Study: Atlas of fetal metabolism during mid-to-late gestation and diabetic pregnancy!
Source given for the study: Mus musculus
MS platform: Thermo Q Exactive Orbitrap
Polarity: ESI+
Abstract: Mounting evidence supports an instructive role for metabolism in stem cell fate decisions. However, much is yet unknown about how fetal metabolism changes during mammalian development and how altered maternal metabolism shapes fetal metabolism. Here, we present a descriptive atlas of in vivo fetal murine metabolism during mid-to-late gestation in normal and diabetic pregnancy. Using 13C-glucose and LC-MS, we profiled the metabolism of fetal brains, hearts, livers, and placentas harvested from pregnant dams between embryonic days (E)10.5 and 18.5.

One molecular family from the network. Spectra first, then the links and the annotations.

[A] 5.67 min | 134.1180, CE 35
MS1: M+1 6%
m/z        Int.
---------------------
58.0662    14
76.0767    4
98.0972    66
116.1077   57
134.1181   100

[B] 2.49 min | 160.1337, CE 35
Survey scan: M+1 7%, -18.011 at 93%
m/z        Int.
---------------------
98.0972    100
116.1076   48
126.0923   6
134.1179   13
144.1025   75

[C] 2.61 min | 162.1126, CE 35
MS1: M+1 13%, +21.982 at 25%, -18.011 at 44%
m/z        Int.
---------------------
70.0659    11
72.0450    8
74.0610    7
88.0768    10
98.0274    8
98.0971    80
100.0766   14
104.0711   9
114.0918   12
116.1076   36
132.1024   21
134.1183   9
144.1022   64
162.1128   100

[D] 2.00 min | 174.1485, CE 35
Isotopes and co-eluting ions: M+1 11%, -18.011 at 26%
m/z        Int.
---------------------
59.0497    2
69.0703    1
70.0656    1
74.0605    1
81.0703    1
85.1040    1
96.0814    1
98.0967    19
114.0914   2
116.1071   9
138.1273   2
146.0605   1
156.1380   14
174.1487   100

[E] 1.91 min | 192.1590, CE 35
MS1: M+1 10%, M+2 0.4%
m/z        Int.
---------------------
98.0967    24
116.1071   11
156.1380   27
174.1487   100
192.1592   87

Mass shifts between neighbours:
A to E: +58.0410, +C3H6O
A to D: +40.0305, +C3H4
A to B: +26.0157, +C2H2
B to C: +1.9789, +O -CH2

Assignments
A: [M+H]+ of Diisopropanolamine (C6H15NO2); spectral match. CC(O)CNCC(C)O
E: [M+H]+ of Triisopropanolamine (C9H21NO3); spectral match. CC(O)CN(CC(C)O)CC(C)O
D: Composition C9H20NO2+; not identified further.
B: Composition C8H18NO2+; not identified further.
C: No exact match. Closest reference: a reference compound, CC(O)C(NC(C)C(O)O)C(=O)O ([M+H]+ 194.1023), shifted by -31.9898 (-O2). That gives C7H15NO3 ([M+H]+). The formula is firmer than the structure.
